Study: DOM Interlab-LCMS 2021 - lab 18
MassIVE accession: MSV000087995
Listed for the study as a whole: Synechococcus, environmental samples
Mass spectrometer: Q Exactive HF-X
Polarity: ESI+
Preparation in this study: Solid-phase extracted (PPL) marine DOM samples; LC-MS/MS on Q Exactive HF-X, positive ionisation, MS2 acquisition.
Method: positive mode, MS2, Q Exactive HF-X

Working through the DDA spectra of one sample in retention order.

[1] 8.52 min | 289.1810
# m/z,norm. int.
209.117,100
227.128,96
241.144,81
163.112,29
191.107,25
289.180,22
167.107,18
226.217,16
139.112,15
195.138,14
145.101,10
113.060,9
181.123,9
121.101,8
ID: Ion formula C18H25O3+; adduct and structure open.
Annotated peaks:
  113.060 = C6H9O2+
  139.112 = C9H15O+
  145.101 = C11H13+
  163.112 = C11H15O+
  167.107 = C10H15O2+
  181.123 = C11H17O2+
  191.107 = C12H15O2+ (loss of C6H10O)
  195.138 = C12H19O2+ (loss of C6H6O)
  209.117 = C12H17O3+ (loss of C6H8)
  289.180 = C18H25O3+ precursor

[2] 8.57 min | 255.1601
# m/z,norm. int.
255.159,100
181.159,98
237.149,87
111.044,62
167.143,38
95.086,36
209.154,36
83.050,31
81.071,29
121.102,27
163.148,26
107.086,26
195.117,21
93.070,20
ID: Ion formula C14H23O4+; adduct and structure open.
Annotated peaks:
  81.071 = C6H9+
  83.050 = C5H7O+
  93.070 = C7H9+
  95.086 = C7H11+
  107.086 = C8H11+
  111.044 = C6H7O2+
  163.148 = C12H19+ (loss of C2H4O4)
  167.143 = C11H19O+ (loss of C3H4O3)
  181.159 = C12H21O+ (loss of C2H2O3)
  209.154 = C13H21O2+ (loss of CH2O2)
  237.149 = C14H21O3+ (loss of H2O)
  255.159 = C14H23O4+ precursor

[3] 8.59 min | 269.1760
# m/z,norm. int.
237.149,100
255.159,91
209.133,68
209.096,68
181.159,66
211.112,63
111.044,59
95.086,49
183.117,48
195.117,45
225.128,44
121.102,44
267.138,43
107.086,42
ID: Ion formula C15H25O4+; adduct and structure open.
Annotated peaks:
  95.086 = C7H11+
  107.086 = C8H11+
  111.044 = C6H7O2+
  181.159 = C12H21O+ (loss of C3H4O3)
  183.117 = C14H15+ (loss of CH10O4)
  237.149 = C14H21O3+ (loss of CH4O)
  255.159 = C14H23O4+ (loss of CH2)
Ranked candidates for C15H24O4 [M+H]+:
  0.10 Deoxydihydro-artemisinin, CC1CCC2C(C)C(O)OC3OC4(C)CCC1C32O4
  0.90 not listed

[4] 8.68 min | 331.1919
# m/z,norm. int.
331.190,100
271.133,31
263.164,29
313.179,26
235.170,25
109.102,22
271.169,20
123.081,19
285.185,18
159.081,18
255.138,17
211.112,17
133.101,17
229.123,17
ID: Ion formula C20H27O4+; adduct and structure open.
Annotated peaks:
  109.102 = C8H13+
  123.081 = C8H11O+
  133.101 = C10H13+
  159.081 = C11H11O+
  211.112 = C15H15O+
  229.123 = C15H17O2+
  235.170 = C15H23O2+ (loss of C5H4O2)
  255.138 = C17H19O2+ (loss of C3H8O2)
  263.164 = C16H23O3+ (loss of C4H4O)
  271.133 = C17H19O3+ (loss of C3H8O)
  271.169 = C18H23O2+ (loss of C2H4O2)
  285.185 = C19H25O2+ (loss of CH2O2)
  313.179 = C20H25O3+ (loss of H2O)
  331.190 = C20H27O4+ precursor

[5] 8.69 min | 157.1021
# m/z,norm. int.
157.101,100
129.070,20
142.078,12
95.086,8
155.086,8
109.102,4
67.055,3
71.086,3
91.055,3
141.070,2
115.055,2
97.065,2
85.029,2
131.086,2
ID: Ion formula C12H13+; adduct and structure open. May be an in-source fragment.
Annotated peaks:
  67.055 = C5H7+ (loss of C7H6)
  91.055 = C7H7+ (loss of C5H6)
  115.055 = C9H7+ (loss of C3H6)
  129.070 = C10H9+ (loss of C2H4)
  131.086 = C10H11+ (loss of C2H2)
  141.070 = C11H9+ (loss of CH4)
  142.078 = C11H10+•
  157.101 = C12H13+ precursor

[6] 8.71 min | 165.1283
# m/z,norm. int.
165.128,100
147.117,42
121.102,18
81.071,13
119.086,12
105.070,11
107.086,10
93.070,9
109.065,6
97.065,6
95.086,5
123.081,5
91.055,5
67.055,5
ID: Ion formula C11H17O+; adduct and structure open. Likely class: Organooxygen compounds. May be an in-source fragment.
Annotated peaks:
  67.055 = C5H7+ (loss of C6H10O)
  81.071 = C6H9+ (loss of C5H8O)
  91.055 = C7H7+ (loss of C4H10O)
  93.070 = C7H9+ (loss of C4H8O)
  95.086 = C7H11+ (loss of C4H6O)
  97.065 = C6H9O+ (loss of C5H8)
  105.070 = C8H9+ (loss of C3H8O)
  107.086 = C8H11+ (loss of C3H6O)
  109.065 = C7H9O+ (loss of C4H8)
  119.086 = C9H11+ (loss of C2H6O)
  123.081 = C8H11O+ (loss of C3H6)
  147.117 = C11H15+ (loss of H2O)
  165.128 = C11H17O+ precursor

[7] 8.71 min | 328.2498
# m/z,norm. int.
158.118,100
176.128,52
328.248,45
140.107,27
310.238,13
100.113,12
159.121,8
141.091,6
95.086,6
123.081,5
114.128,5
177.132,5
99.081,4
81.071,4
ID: Level 3: C18H33NO4 | [M+H]+ | CC(C)CC1NC(=O)CCCCCCCC(C)OC(=O)CC1O or isomer.
Annotated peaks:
  123.081 = C8H11O+
  140.107 = C8H14NO+
  158.118 = C8H16NO2+
  176.128 = C8H18NO3+
  310.238 = C18H32NO3+ (loss of H2O)
  328.248 = C18H34NO4+ precursor

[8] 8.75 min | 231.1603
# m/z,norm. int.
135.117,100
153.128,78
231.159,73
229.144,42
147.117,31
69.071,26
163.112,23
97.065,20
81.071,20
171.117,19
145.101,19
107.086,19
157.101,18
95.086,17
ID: Likely formula C12H22O4 ([M+H]+, ion C12H23O4+).
Annotated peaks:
  69.071 = C5H9+
  81.071 = C6H9+
  95.086 = C7H11+
  97.065 = C6H9O+
  107.086 = C8H11+
  135.117 = C10H15+ (loss of C2H8O4)
  145.101 = C11H13+ (loss of CH10O4)
  147.117 = C11H15+ (loss of CH8O4)
  153.128 = C10H17O+ (loss of C2H6O3)
  163.112 = C11H15O+ (loss of CH8O3)
  231.159 = C12H23O4+ precursor

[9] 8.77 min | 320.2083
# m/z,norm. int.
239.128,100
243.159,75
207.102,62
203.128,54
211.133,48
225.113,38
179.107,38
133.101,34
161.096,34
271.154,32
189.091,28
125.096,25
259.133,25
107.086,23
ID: Likely formula C15H26O6 ([M+NH4]+, ion C15H30NO6+).
Annotated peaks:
  107.086 = C8H11+
  125.096 = C8H13O+
  133.101 = C10H13+
  161.096 = C11H13O+
  189.091 = C12H13O2+
  203.128 = C10H19O4+
  207.102 = C12H15O3+
  211.133 = C12H19O3+
  225.113 = C12H17O4+ (loss of C3H13NO2)
  239.128 = C13H19O4+ (loss of C2H11NO2)
  243.159 = C13H23O4+ (loss of C2H7NO2)
  271.154 = C14H23O5+ (loss of CH7NO)

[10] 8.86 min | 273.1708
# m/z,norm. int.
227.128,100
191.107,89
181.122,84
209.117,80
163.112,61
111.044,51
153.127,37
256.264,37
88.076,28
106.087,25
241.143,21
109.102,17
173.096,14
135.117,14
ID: Likely formula C14H24O5 ([M+H]+, ion C14H25O5+).
Annotated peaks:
  109.102 = C8H13+
  111.044 = C6H7O2+
  135.117 = C10H15+
  153.127 = C10H17O+
  163.112 = C11H15O+
  173.096 = C12H13O+
  181.122 = C11H17O2+ (loss of C3H8O3)
  191.107 = C12H15O2+ (loss of C2H10O3)
  209.117 = C12H17O3+ (loss of C2H8O2)
  227.128 = C12H19O4+ (loss of C2H6O)
  241.143 = C13H21O4+ (loss of CH4O)

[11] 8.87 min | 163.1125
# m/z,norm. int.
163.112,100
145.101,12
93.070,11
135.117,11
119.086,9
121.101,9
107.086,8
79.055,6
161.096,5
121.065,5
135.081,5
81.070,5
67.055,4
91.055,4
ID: Ion formula C11H15O+; adduct and structure open.
Annotated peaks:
  67.055 = C5H7+ (loss of C6H8O)
  79.055 = C6H7+ (loss of C5H8O)
  81.070 = C6H9+ (loss of C5H6O)
  91.055 = C7H7+ (loss of C4H8O)
  93.070 = C7H9+ (loss of C4H6O)
  107.086 = C8H11+ (loss of C3H4O)
  119.086 = C9H11+ (loss of C2H4O)
  121.065 = C8H9O+ (loss of C3H6)
  135.081 = C9H11O+ (loss of C2H4)
  135.117 = C10H15+ (loss of CO)
  145.101 = C11H13+ (loss of H2O)
  163.112 = C11H15O+ precursor

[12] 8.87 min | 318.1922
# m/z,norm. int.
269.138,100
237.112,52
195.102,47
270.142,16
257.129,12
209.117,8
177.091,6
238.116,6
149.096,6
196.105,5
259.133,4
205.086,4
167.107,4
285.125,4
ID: Likely formula C15H24O6 ([M+NH4]+, ion C15H28NO6+).
Annotated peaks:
  149.096 = C10H13O+
  209.117 = C12H17O3+
  237.112 = C13H17O4+ (loss of C2H11NO2)
  269.138 = C14H21O5+ (loss of CH7NO)

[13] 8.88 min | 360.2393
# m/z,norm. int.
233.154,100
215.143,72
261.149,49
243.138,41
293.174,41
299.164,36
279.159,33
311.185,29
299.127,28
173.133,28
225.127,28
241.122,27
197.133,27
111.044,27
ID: Likely formula C18H30O6 ([M+NH4]+, ion C18H34NO6+).
Annotated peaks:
  111.044 = C6H7O2+
  173.133 = C13H17+
  197.133 = C15H17+
  215.143 = C15H19O+
  233.154 = C15H21O2+
  243.138 = C16H19O2+
  261.149 = C16H21O3+ (loss of C2H13NO3)
  279.159 = C16H23O4+ (loss of C2H11NO2)
  293.174 = C17H25O4+ (loss of CH9NO2)
  311.185 = C17H27O5+ (loss of CH7NO)

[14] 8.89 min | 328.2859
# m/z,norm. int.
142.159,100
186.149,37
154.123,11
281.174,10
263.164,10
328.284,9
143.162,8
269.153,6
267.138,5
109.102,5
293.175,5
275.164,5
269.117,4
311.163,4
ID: Ion formula C19H38NO3+; adduct and structure open.
Annotated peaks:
  109.102 = C8H13+
  142.159 = C9H20N+
  154.123 = C9H16NO+
  186.149 = C10H20NO2+
  328.284 = C19H38NO3+ precursor

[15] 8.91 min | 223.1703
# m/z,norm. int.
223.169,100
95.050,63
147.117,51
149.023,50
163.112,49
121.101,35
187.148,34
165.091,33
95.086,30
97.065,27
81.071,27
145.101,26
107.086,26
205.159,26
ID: Ion formula C14H23O2+; adduct and structure open.
Annotated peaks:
  81.071 = C6H9+
  95.050 = C6H7O+
  95.086 = C7H11+
  97.065 = C6H9O+
  107.086 = C8H11+
  145.101 = C11H13+ (loss of C3H10O2)
  147.117 = C11H15+ (loss of C3H8O2)
  163.112 = C11H15O+ (loss of C3H8O)
  165.091 = C10H13O2+ (loss of C4H10)
  187.148 = C14H19+ (loss of 2 H2O)
  205.159 = C14H21O+ (loss of H2O)
  223.169 = C14H23O2+ precursor

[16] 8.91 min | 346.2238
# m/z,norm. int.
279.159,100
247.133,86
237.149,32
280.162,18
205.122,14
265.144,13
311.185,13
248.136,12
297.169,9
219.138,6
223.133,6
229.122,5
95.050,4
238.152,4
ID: Likely formula C17H28O6 ([M+NH4]+, ion C17H32NO6+).
Annotated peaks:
  95.050 = C6H7O+
  219.138 = C14H19O2+
  229.122 = C15H17O2+
  237.149 = C14H21O3+
  247.133 = C15H19O3+ (loss of C2H13NO3)
  265.144 = C15H21O4+ (loss of C2H11NO2)
  279.159 = C16H23O4+ (loss of CH9NO2)
  297.169 = C16H25O5+ (loss of CH7NO)
  311.185 = C17H27O5+ (loss of H2O + NH3)

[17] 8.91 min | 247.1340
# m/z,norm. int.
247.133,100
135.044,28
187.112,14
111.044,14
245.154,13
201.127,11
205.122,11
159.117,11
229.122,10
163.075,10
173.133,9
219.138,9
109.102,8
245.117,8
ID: Ion formula C15H19O3+; adduct and structure open. May be an in-source fragment of 16.
Annotated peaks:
  109.102 = C8H13+
  111.044 = C6H7O2+
  135.044 = C8H7O2+
  159.117 = C12H15+ (loss of C3H4O3)
  163.075 = C10H11O2+ (loss of C5H8O)
  173.133 = C13H17+ (loss of C2H2O3)
  187.112 = C13H15O+ (loss of C2H4O2)
  201.127 = C14H17O+ (loss of CH2O2)
  205.122 = C13H17O2+ (loss of C2H2O)
  219.138 = C14H19O2+ (loss of CO)
  229.122 = C15H17O2+ (loss of H2O)
  247.133 = C15H19O3+ precursor

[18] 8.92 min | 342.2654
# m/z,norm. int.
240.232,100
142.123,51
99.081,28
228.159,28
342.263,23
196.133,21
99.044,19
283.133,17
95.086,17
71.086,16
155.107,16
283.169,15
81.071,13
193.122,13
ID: Ion formula C19H36NO4+; adduct and structure open.
Annotated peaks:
  71.086 = C5H11+
  81.071 = C6H9+
  95.086 = C7H11+
  99.044 = C5H7O2+
  99.081 = C6H11O+
  155.107 = C9H15O2+
  196.133 = C11H18NO2+
  228.159 = C12H22NO3+
  240.232 = C15H30NO+
  342.263 = C19H36NO4+ precursor

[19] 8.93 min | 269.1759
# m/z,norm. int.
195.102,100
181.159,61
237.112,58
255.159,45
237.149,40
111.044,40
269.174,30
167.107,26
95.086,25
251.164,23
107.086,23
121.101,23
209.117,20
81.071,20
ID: Ion formula C15H25O4+; adduct and structure open.
Annotated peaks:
  81.071 = C6H9+
  95.086 = C7H11+
  107.086 = C8H11+
  111.044 = C6H7O2+
  167.107 = C10H15O2+
  181.159 = C12H21O+ (loss of C3H4O3)
  195.102 = C11H15O3+ (loss of C4H10O)
  209.117 = C12H17O3+ (loss of C3H8O)
  237.149 = C14H21O3+ (loss of CH4O)
  251.164 = C15H23O3+ (loss of H2O)
  255.159 = C14H23O4+ (loss of CH2)
  269.174 = C15H25O4+ precursor

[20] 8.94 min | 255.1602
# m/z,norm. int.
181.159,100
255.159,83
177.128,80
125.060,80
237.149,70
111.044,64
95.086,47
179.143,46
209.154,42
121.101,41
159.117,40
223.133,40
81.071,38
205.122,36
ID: Ion formula C14H23O4+; adduct and structure open. Co-elutes with 19, which gives this ion as a fragment: possibly formed in the source.
Annotated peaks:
  81.071 = C6H9+
  95.086 = C7H11+
  111.044 = C6H7O2+
  125.060 = C7H9O2+
  159.117 = C12H15+ (loss of C2H8O4)
  177.128 = C12H17O+ (loss of C2H6O3)
  179.143 = C12H19O+ (loss of C2H4O3)
  181.159 = C12H21O+ (loss of C2H2O3)
  205.122 = C13H17O2+ (loss of CH6O2)
  209.154 = C13H21O2+ (loss of CH2O2)
  223.133 = C13H19O3+ (loss of CH4O)
  237.149 = C14H21O3+ (loss of H2O)
  255.159 = C14H23O4+ precursor

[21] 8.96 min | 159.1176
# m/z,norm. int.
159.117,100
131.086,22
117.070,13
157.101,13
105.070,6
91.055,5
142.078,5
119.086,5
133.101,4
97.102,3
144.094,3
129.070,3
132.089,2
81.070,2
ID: Ion formula C12H15+; adduct and structure open.
Annotated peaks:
  81.070 = C6H9+ (loss of C6H6)
  91.055 = C7H7+ (loss of C5H8)
  105.070 = C8H9+ (loss of C4H6)
  117.070 = C9H9+ (loss of C3H6)
  119.086 = C9H11+ (loss of C3H4)
  129.070 = C10H9+ (loss of C2H6)
  131.086 = C10H11+ (loss of C2H4)
  133.101 = C10H13+ (loss of C2H2)
  144.094 = C11H12+•
  159.117 = C12H15+ precursor

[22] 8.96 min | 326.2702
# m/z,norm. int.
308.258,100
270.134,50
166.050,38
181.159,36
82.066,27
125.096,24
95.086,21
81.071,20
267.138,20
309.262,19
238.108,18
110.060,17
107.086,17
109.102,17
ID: Ion formula C19H36NO3+; adduct and structure open.
Annotated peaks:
  81.071 = C6H9+
  95.086 = C7H11+
  107.086 = C8H11+
  109.102 = C8H13+
  125.096 = C8H13O+
  181.159 = C12H21O+
  308.258 = C19H34NO2+ (loss of H2O)

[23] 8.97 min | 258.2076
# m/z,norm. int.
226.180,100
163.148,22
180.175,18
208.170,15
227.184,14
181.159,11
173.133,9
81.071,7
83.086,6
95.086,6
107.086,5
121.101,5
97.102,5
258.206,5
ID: Ion formula C14H28NO3+; adduct and structure open. Likely class: Fatty Acyls.
Annotated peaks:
  81.071 = C6H9+
  83.086 = C6H11+
  95.086 = C7H11+
  97.102 = C7H13+
  107.086 = C8H11+
  163.148 = C12H19+ (loss of C2H9NO3)
  173.133 = C13H17+ (loss of CH11NO3)
  180.175 = C12H22N+ (loss of C2H6O3)
  181.159 = C12H21O+ (loss of C2H7NO2)
  208.170 = C13H22NO+ (loss of CH6O2)
  226.180 = C13H24NO2+ (loss of CH4O)
  258.206 = C14H28NO3+ precursor

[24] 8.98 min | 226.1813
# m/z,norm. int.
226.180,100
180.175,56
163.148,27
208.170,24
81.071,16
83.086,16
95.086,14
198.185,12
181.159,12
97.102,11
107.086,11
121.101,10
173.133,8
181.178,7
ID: Ion formula C13H24NO2+; adduct and structure open. Possibly an in-source product of 23.
Annotated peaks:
  81.071 = C6H9+
  83.086 = C6H11+
  95.086 = C7H11+
  97.102 = C7H13+
  107.086 = C8H11+
  163.148 = C12H19+ (loss of CH5NO2)
  173.133 = C13H17+ (loss of 2 H2O + NH3)
  180.175 = C12H22N+ (loss of CH2O2)
  181.159 = C12H21O+ (loss of CH3NO)
  198.185 = C12H24NO+ (loss of CO)
  208.170 = C13H22NO+ (loss of H2O)
  226.180 = C13H24NO2+ precursor

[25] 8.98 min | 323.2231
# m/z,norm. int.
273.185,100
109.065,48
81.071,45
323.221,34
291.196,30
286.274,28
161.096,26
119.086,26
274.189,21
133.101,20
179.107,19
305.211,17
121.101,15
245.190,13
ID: Ion formula C19H31O4+; adduct and structure open.
Annotated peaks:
  81.071 = C6H9+
  109.065 = C7H9O+
  119.086 = C9H11+
  133.101 = C10H13+
  161.096 = C11H13O+
  179.107 = C11H15O2+
  245.190 = C17H25O+ (loss of C2H6O3)
  273.185 = C18H25O2+ (loss of CH6O2)
  291.196 = C18H27O3+ (loss of CH4O)
  305.211 = C19H29O3+ (loss of H2O)
  323.221 = C19H31O4+ precursor

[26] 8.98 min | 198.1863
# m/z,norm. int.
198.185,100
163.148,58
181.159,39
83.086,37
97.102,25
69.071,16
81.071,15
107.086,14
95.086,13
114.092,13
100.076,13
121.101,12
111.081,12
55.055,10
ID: Level 3: related to the [M+H-H2O]+ ion of 12-Hydroxy lauric acid, O=C(O)CCCCCCCCCCCO, with +HN -O (-0.9840 Da). Ion formula C12H24NO+. Likely change: O replaced by NH (such as acid to amide). The link is tentative.
Annotated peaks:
  55.055 = C4H7+
  69.071 = C5H9+
  81.071 = C6H9+
  83.086 = C6H11+
  95.086 = C7H11+
  97.102 = C7H13+
  100.076 = C5H10NO+ (loss of C7H14)
  107.086 = C8H11+ (loss of C4H13NO)
  111.081 = C7H11O+ (loss of C5H13N)
  114.092 = C6H12NO+ (loss of C6H12)
  163.148 = C12H19+ (loss of H2O + NH3)
  181.159 = C12H21O+ (loss of NH3)
  198.185 = C12H24NO+ precursor

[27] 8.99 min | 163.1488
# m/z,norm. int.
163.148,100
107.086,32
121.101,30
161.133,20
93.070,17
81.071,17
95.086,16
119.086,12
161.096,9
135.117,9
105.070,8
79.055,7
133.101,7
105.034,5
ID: Ion formula C12H19+; adduct and structure open.
Annotated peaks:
  79.055 = C6H7+ (loss of C6H12)
  81.071 = C6H9+ (loss of C6H10)
  93.070 = C7H9+ (loss of C5H10)
  95.086 = C7H11+ (loss of C5H8)
  105.070 = C8H9+ (loss of C4H10)
  107.086 = C8H11+ (loss of C4H8)
  119.086 = C9H11+ (loss of C3H8)
  133.101 = C10H13+ (loss of C2H6)
  135.117 = C10H15+ (loss of C2H4)
  163.148 = C12H19+ precursor

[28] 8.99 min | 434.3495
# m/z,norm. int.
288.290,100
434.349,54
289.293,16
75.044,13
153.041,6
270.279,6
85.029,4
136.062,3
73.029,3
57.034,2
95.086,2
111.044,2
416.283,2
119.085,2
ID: Ion formula C23H48NO6+; adduct and structure open.
Annotated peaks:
  75.044 = C3H7O2+
  270.279 = C17H36NO+
  288.290 = C17H38NO2+
  434.349 = C23H48NO6+ precursor

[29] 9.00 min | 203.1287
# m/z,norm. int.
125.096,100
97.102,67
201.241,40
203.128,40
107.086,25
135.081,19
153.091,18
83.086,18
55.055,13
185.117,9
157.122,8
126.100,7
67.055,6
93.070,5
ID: Ion formula C10H19O4+; adduct and structure open. May be an in-source fragment.
Annotated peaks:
  55.055 = C4H7+
  67.055 = C5H7+
  83.086 = C6H11+
  93.070 = C7H9+
  97.102 = C7H13+
  107.086 = C8H11+ (loss of C2H8O4)
  125.096 = C8H13O+ (loss of C2H6O3)
  135.081 = C9H11O+ (loss of CH8O3)
  153.091 = C9H13O2+ (loss of CH6O2)
  157.122 = C9H17O2+ (loss of CH2O2)
  185.117 = C10H17O3+ (loss of H2O)
  203.128 = C10H19O4+ precursor

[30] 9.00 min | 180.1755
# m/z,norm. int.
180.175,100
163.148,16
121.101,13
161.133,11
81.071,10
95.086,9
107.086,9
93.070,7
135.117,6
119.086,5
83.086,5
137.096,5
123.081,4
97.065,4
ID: Ion formula C12H22N+; adduct and structure open. May be an in-source fragment of 24.
Annotated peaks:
  81.071 = C6H9+ (loss of C6H13N)
  83.086 = C6H11+ (loss of C6H11N)
  93.070 = C7H9+ (loss of C5H13N)
  95.086 = C7H11+ (loss of C5H11N)
  107.086 = C8H11+ (loss of C4H11N)
  135.117 = C10H15+ (loss of C2H7N)
  163.148 = C12H19+ (loss of NH3)
  180.175 = C12H22N+ precursor
